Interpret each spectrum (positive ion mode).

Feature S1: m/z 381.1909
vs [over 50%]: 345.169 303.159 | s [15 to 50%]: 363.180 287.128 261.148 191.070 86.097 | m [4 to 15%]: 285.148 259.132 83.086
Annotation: Best formula C20H28O7 as [M+H]+; not identified further. tR 5.7 min.
Annotated peaks: 83.086 C6H11+; 191.070 C11H11O3+; 259.132 C16H19O3+; 261.148 C16H21O3+; 285.148 C18H21O3+ loss of C2H8O4; 287.128 C17H19O4+ loss of C3H10O3; 303.159 C18H23O4+ loss of C2H6O3; 345.169 C20H25O5+ loss of 2 H2O; 363.180 C20H27O6+ loss of H2O

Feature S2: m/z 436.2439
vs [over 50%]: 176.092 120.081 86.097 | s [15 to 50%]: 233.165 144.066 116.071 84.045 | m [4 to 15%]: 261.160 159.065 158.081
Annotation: Likely formula C22H33N3O6 ([M+H]+, ion C22H34N3O6+). Confidence 0.99. tR 5.4 min.
Annotated peaks: 84.045 C4H6NO+; 86.097 C5H12N+; 116.071 C5H10NO2+; 120.081 C8H10N+; 144.066 C6H10NO3+; 158.081 C7H12NO3+; 159.065 C7H11O4+; 176.092 C7H14NO4+; 233.165 C14H21N2O+; 261.160 C15H21N2O2+

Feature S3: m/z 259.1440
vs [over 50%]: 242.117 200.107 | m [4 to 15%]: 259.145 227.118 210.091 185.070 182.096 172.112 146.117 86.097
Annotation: Likely formula C15H18N2O2 ([M+H]+, ion C15H19N2O2+). Confidence 0.75. tR 5.7 min.
Annotated peaks: 86.097 C5H12N+; 172.112 C12H14N+ loss of C3H5NO2; 182.096 C13H12N+ loss of C2H7NO2; 185.070 C11H9N2O+ loss of C4H10O; 200.107 C13H14NO+ loss of C2H5NO; 210.091 C14H12NO+ loss of CH7NO; 227.118 C14H15N2O+ loss of CH4O; 242.117 C15H16NO2+ loss of NH3; 259.145 C15H19N2O2+ (precursor)

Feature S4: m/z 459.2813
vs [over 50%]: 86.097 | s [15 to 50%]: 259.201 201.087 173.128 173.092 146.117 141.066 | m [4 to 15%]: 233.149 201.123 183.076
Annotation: Likely formula C21H38N4O7 ([M+H]+, ion C21H39N4O7+). Confidence 0.94. tR 5.6 min.
Annotated peaks: 86.097 C5H12N+; 141.066 C6H9N2O2+; 146.117 C7H16NO2+; 173.092 C7H13N2O3+; 173.128 C8H17N2O2+; 183.076 C8H11N2O3+; 201.087 C8H13N2O4+; 201.123 C9H17N2O3+; 233.149 C10H21N2O4+; 259.201 C13H27N2O3+

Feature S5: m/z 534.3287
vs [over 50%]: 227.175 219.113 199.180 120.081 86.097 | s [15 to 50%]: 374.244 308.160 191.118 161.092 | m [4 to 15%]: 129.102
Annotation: Likely formula C27H43N5O6 ([M+H]+, ion C27H44N5O6+). Class: Polypeptides. Confidence 1.00. tR 5.3 min.
Annotated peaks: 86.097 C5H12N+; 120.081 C8H10N+; 129.102 C6H13N2O+; 161.092 C6H13N2O3+; 191.118 C11H15N2O+; 199.180 C11H23N2O+; 219.113 C12H15N2O2+; 227.175 C12H23N2O2+; 308.160 C15H22N3O4+; 374.244 C21H32N3O3+

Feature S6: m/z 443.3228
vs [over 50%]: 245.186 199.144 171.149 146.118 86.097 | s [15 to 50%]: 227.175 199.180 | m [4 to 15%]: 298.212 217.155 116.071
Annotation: Likely formula C22H42N4O5 ([M+H]+, ion C22H43N4O5+). Confidence 0.99. tR 5.6 min.
Annotated peaks: 86.097 C5H12N+; 116.071 C5H10NO2+; 146.118 C7H16NO2+; 171.149 C9H19N2O+; 199.144 C10H19N2O2+; 199.180 C11H23N2O+; 217.155 C10H21N2O3+; 227.175 C12H23N2O2+; 245.186 C12H25N2O3+; 298.212 C15H28N3O3+

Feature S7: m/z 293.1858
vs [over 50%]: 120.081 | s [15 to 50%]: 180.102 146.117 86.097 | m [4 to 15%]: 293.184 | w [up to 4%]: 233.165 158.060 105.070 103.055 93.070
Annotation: Likely formula C16H24N2O3 ([M+H]+, ion C16H25N2O3+). Confidence 0.99. tR 5.5 min.
Possible structures for C16H24N2O3 [M+H]+ (probability): COC(=O)C(CC(C)C)NC(=O)C(N)Cc1ccccc1: 0.46; COC(=O)C(Cc1ccccc1)NC(=O)C(N)CC(C)C: 0.07; CCC(C)C(NC(=O)C(N)Cc1ccccc1)C(=O)OC (in silico): 0.03; none of these: 0.44
Annotated peaks: 86.097 C5H12N+; 120.081 C8H10N+; 146.117 C7H16NO2+; 180.102 C10H14NO2+; 293.184 C16H25N2O3+ (precursor)

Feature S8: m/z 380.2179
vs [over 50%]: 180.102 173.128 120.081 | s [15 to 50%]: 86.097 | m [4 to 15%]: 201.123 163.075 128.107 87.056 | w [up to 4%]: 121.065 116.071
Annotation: Likely formula C19H29N3O5 ([M+H]+, ion C19H30N3O5+). Confidence 1.00. tR 5.3 min.
Annotated peaks: 86.097 C5H12N+; 87.056 C3H7N2O+; 120.081 C8H10N+; 128.107 C7H14NO+; 163.075 C10H11O2+; 173.128 C8H17N2O2+; 180.102 C10H14NO2+; 201.123 C9H17N2O3+

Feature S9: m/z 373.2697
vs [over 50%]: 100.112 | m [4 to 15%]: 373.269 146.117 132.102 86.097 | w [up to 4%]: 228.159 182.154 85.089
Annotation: Likely formula C19H36N2O5 ([M+H]+, ion C19H37N2O5+). Confidence 0.94. tR 5.5 min.
Annotated peaks: 86.097 C5H12N+; 100.112 C6H14N+; 132.102 C6H14NO2+; 146.117 C7H16NO2+; 373.269 C19H37N2O5+ (precursor)

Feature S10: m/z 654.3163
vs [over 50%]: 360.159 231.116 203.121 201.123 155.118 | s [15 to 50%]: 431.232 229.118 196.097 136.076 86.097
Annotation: Likely formula C30H47N5O9S ([M+H]+, ion C30H48N5O9S+). Confidence 1.00. tR 5.4 min.
Annotated peaks: 86.097 C5H12N+; 136.076 C8H10NO+; 155.118 C8H15N2O+; 196.097 C10H14NO3+; 201.123 C9H17N2O3+; 203.121 C9H19N2OS+; 229.118 C10H17N2O4+; 360.159 C15H26N3O5S+

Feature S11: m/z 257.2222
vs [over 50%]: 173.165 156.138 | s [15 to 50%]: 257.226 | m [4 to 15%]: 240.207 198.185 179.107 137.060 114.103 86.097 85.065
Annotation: Likely formula C14H28N2O2 ([M+H]+, ion C14H29N2O2+). Confidence 0.95. tR 5.7 min.
Possible structures for C14H28N2O2 [M+H]+ (probability): 3-methyl-N-[4-(3-methylbutanoylamino)butyl]butanamide, CC(C)CC(=O)NCCCCNC(=O)CC(C)C: 0.10; none of these: 0.90
Annotated peaks: 85.065 C5H9O+; 86.097 C5H12N+; 137.060 C8H9O2+; 156.138 C9H18NO+; 173.165 C9H21N2O+ loss of C5H8O; 198.185 C12H24NO+ loss of C2H5NO; 257.226 C14H29N2O2+ (precursor)

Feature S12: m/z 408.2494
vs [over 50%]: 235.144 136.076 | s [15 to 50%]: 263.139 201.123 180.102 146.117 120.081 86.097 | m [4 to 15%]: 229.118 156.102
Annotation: Likely formula C21H33N3O5 ([M+H]+, ion C21H34N3O5+). Confidence 0.99. tR 5.3 min.
Possible structures for C21H33N3O5 [M+H]+ (probability): COC(=O)C(CC(C)C)NC(=O)C(NC(=O)C(N)Cc1ccc(O)cc1)C(C)C (in silico): 0.06; CCC(C)C(NC(=O)C(NC(=O)C(N)Cc1ccc(O)cc1)C(C)C)C(=O)OC (in silico): 0.04; none of these: 0.90
Annotated peaks: 86.097 C5H12N+; 120.081 C8H10N+; 136.076 C8H10NO+; 146.117 C7H16NO2+; 156.102 C8H14NO2+; 180.102 C10H14NO2+; 201.123 C9H17N2O3+; 229.118 C10H17N2O4+; 235.144 C13H19N2O2+; 263.139 C14H19N2O3+

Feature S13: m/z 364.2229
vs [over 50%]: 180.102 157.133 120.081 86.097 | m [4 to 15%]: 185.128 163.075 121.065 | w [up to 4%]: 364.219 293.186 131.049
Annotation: Likely formula C19H29N3O4 ([M+H]+, ion C19H30N3O4+). Confidence 1.00. tR 5.5 min.
Possible structures for C19H29N3O4 [M+H]+ (probability): COC(=O)C(Cc1ccccc1)NC(=O)C(C)NC(=O)C(N)CC(C)C (in silico): 0.14; COC(=O)C(Cc1ccccc1)NC(=O)C(CC(C)C)NC(=O)C(C)N (in silico): 0.04; none of these: 0.82
Annotated peaks: 86.097 C5H12N+; 120.081 C8H10N+; 121.065 C8H9O+; 157.133 C8H17N2O+; 163.075 C10H11O2+; 180.102 C10H14NO2+; 185.128 C9H17N2O2+

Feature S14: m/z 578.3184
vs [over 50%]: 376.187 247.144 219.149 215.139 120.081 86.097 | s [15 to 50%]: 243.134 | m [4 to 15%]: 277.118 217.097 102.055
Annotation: Likely formula C28H43N5O8 ([M+H]+, ion C28H44N5O8+). Class: Carboxylic acids and derivatives. Confidence 0.95. tR 5.5 min.
Annotated peaks: 86.097 C5H12N+; 102.055 C4H8NO2+; 120.081 C8H10N+; 215.139 C10H19N2O3+; 217.097 C12H13N2O2+; 219.149 C13H19N2O+; 243.134 C11H19N2O4+; 247.144 C14H19N2O2+; 277.118 C14H17N2O4+; 376.187 C19H26N3O5+

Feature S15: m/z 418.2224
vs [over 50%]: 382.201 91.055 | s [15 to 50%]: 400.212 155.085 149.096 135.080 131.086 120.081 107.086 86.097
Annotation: The ion is C23H32NO6+. Confidence 0.99. tR 5.4 min.
Annotated peaks: 86.097 C5H12N+; 91.055 C7H7+; 107.086 C8H11+; 120.081 C8H10N+; 131.086 C10H11+; 135.080 C9H11O+; 149.096 C10H13O+; 155.085 C12H11+; 382.201 C23H28NO4+ loss of 2 H2O; 400.212 C23H30NO5+ loss of H2O

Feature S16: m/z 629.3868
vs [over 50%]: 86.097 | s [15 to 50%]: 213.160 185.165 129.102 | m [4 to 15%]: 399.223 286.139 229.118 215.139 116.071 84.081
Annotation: Likely formula C29H52N6O9 ([M+H]+, ion C29H53N6O9+). Confidence 0.98. tR 5.3 min.
Annotated peaks: 84.081 C5H10N+; 86.097 C5H12N+; 116.071 C5H10NO2+; 129.102 C6H13N2O+; 185.165 C10H21N2O+; 213.160 C11H21N2O2+; 215.139 C10H19N2O3+; 229.118 C10H17N2O4+; 286.139 C12H20N3O5+

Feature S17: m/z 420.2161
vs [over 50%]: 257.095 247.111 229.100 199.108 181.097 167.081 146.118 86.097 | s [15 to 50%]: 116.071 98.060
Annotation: Likely formula C18H33N3O6S ([M+H]+, ion C18H34N3O6S+). Confidence 0.99. tR 5.4 min.
Annotated peaks: 86.097 C5H12N+; 98.060 C5H8NO+; 116.071 C5H10NO2+; 146.118 C7H16NO2+; 167.081 C8H11N2O2+; 181.097 C9H13N2O2+; 199.108 C9H15N2O3+; 247.111 C10H19N2O3S+; 257.095 C11H17N2O3S+

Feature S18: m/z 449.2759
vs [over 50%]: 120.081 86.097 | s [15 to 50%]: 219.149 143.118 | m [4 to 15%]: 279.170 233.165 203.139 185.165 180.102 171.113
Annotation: Likely formula C23H36N4O5 ([M+H]+, ion C23H37N4O5+). Confidence 0.94. tR 5.6 min.
Annotated peaks: 86.097 C5H12N+; 120.081 C8H10N+; 143.118 C7H15N2O+; 171.113 C8H15N2O2+; 180.102 C10H14NO2+; 185.165 C10H21N2O+; 203.139 C9H19N2O3+; 219.149 C13H19N2O+; 233.165 C14H21N2O+; 279.170 C15H23N2O3+

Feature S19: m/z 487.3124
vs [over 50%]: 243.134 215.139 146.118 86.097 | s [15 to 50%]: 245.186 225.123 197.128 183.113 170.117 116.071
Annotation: Likely formula C23H42N4O7 ([M+H]+, ion C23H43N4O7+). Confidence 0.92. tR 5.7 min.
Annotated peaks: 86.097 C5H12N+; 116.071 C5H10NO2+; 146.118 C7H16NO2+; 170.117 C9H16NO2+; 183.113 C9H15N2O2+; 197.128 C10H17N2O2+; 215.139 C10H19N2O3+; 225.123 C11H17N2O3+; 243.134 C11H19N2O4+; 245.186 C12H25N2O3+

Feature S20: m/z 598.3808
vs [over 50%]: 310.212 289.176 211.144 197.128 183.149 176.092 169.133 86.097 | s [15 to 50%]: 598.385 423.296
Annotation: Likely formula C29H51N5O8 ([M+H]+, ion C29H52N5O8+). Class: Polypeptides. Confidence 0.98. tR 5.7 min.
Annotated peaks: 86.097 C5H12N+; 169.133 C9H17N2O+; 176.092 C7H14NO4+; 183.149 C10H19N2O+; 197.128 C10H17N2O2+; 211.144 C11H19N2O2+; 289.176 C13H25N2O5+; 310.212 C16H28N3O3+; 598.385 C29H52N5O8+ (precursor)

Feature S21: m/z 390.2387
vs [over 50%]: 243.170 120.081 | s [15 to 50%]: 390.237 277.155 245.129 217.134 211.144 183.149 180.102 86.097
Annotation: Likely formula C21H31N3O4 ([M+H]+, ion C21H32N3O4+). Confidence 0.99. tR 5.7 min.
Annotated peaks: 86.097 C5H12N+; 120.081 C8H10N+; 180.102 C10H14NO2+; 183.149 C10H19N2O+; 211.144 C11H19N2O2+; 217.134 C13H17N2O+; 243.170 C12H23N2O3+; 245.129 C14H17N2O2+; 277.155 C15H21N2O3+; 390.237 C21H32N3O4+ (precursor)

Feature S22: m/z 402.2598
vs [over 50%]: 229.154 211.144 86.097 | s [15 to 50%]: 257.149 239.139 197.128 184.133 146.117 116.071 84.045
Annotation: Likely formula C19H35N3O6 ([M+H]+, ion C19H36N3O6+). Class: Polypeptides. Confidence 1.00. tR 5.6 min.
Annotated peaks: 84.045 C4H6NO+; 86.097 C5H12N+; 116.071 C5H10NO2+; 146.117 C7H16NO2+; 184.133 C10H18NO2+; 197.128 C10H17N2O2+; 211.144 C11H19N2O2+; 229.154 C11H21N2O3+; 239.139 C12H19N2O3+; 257.149 C12H21N2O4+

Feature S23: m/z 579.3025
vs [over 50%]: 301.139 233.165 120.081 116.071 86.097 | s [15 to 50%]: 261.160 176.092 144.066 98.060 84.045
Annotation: Likely formula C28H42N4O9 ([M+H]+, ion C28H43N4O9+). Confidence 0.99. tR 5.6 min.
Annotated peaks: 84.045 C4H6NO+; 86.097 C5H12N+; 98.060 C5H8NO+; 116.071 C5H10NO2+; 120.081 C8H10N+; 144.066 C6H10NO3+; 176.092 C7H14NO4+; 233.165 C14H21N2O+; 261.160 C15H21N2O2+; 301.139 C13H21N2O6+

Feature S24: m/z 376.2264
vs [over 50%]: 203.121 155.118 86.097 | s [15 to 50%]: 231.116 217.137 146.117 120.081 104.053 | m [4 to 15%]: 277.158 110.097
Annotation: Likely formula C17H33N3O4S ([M+H]+, ion C17H34N3O4S+). Class: Carboxylic acids and derivatives. Confidence 0.95. tR 5.3 min.
Annotated peaks: 86.097 C5H12N+; 104.053 C4H10NS+; 110.097 C7H12N+; 120.081 C8H10N+; 146.117 C7H16NO2+; 155.118 C8H15N2O+; 203.121 C9H19N2OS+; 217.137 C10H21N2OS+; 231.116 C10H19N2O2S+; 277.158 C12H25N2O3S+ loss of C5H9NO

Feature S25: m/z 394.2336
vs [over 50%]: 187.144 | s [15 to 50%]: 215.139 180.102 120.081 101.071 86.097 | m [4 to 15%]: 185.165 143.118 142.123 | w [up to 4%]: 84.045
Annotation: Likely formula C20H31N3O5 ([M+H]+, ion C20H32N3O5+). Class: Polypeptides. Confidence 1.00. tR 5.2 min.
Possible structures for C20H31N3O5 [M+H]+ (probability): COC(=O)C(Cc1ccccc1)NC(=O)C(CC(C)C)NC(=O)C(N)C(C)O (in silico): 0.12; CCC(C)C(NC(=O)C(N)C(C)O)C(=O)NC(Cc1ccccc1)C(=O)OC (in silico): 0.05; none of these: 0.83
Annotated peaks: 86.097 C5H12N+; 101.071 C4H9N2O+; 120.081 C8H10N+; 142.123 C8H16NO+; 143.118 C7H15N2O+; 180.102 C10H14NO2+; 185.165 C10H21N2O+; 187.144 C9H19N2O2+; 215.139 C10H19N2O3+

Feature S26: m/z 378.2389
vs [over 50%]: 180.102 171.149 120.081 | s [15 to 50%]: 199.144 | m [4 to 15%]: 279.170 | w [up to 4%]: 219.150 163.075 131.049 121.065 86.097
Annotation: Likely formula C20H31N3O4 ([M+H]+, ion C20H32N3O4+). Confidence 0.99. tR 5.3 min.
Possible structures for C20H31N3O4 [M+H]+ (probability): COC(=O)C(Cc1ccccc1)NC(=O)C(NC(=O)C(N)C(C)C)C(C)C (in silico): 0.21; none of these: 0.79
Annotated peaks: 120.081 C8H10N+; 171.149 C9H19N2O+; 180.102 C10H14NO2+; 199.144 C10H19N2O2+; 279.170 C15H23N2O3+ loss of C5H9NO

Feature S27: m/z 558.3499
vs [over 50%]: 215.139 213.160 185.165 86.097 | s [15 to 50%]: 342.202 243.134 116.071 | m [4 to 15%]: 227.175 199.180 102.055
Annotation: Likely formula C26H47N5O8 ([M+H]+, ion C26H48N5O8+). Confidence 0.91. tR 5.4 min.
Annotated peaks: 86.097 C5H12N+; 102.055 C4H8NO2+; 116.071 C5H10NO2+; 185.165 C10H21N2O+; 199.180 C11H23N2O+; 213.160 C11H21N2O2+; 215.139 C10H19N2O3+; 227.175 C12H23N2O2+; 243.134 C11H19N2O4+; 342.202 C16H28N3O5+

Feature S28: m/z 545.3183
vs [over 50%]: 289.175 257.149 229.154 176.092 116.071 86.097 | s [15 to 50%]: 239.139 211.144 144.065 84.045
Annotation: Likely formula C25H44N4O9 ([M+H]+, ion C25H45N4O9+). Confidence 0.94. tR 5.5 min.
Annotated peaks: 84.045 C4H6NO+; 86.097 C5H12N+; 116.071 C5H10NO2+; 144.065 C6H10NO3+; 176.092 C7H14NO4+; 211.144 C11H19N2O2+; 229.154 C11H21N2O3+; 239.139 C12H19N2O3+; 257.149 C12H21N2O4+; 289.175 C13H25N2O5+

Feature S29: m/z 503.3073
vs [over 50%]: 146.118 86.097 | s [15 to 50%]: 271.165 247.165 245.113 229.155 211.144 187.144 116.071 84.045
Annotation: Likely formula C23H42N4O8 ([M+H]+, ion C23H43N4O8+). Confidence 0.96. tR 5.7 min.
Annotated peaks: 84.045 C4H6NO+; 86.097 C5H12N+; 116.071 C5H10NO2+; 146.118 C7H16NO2+; 187.144 C9H19N2O2+; 211.144 C11H19N2O2+; 229.155 C11H21N2O3+; 245.113 C10H17N2O5+; 247.165 C11H23N2O4+; 271.165 C13H23N2O4+

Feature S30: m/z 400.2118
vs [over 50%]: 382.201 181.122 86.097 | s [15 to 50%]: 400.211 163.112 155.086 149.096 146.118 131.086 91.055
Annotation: Tentative composition C23H30NO5+. Confidence 0.82. tR 5.4 min.
Annotated peaks: 86.097 C5H12N+; 91.055 C7H7+; 131.086 C10H11+; 146.118 C7H16NO2+; 149.096 C10H13O+; 155.086 C12H11+; 163.112 C11H15O+; 181.122 C11H17O2+; 382.201 C23H28NO4+ loss of H2O; 400.211 C23H30NO5+ (precursor)

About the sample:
Source given for the study: environmental samples
Instrument: Q Exactive
Material: seawater dissolved organic matter
Method: IODA acquisition, positive mode
Dataset: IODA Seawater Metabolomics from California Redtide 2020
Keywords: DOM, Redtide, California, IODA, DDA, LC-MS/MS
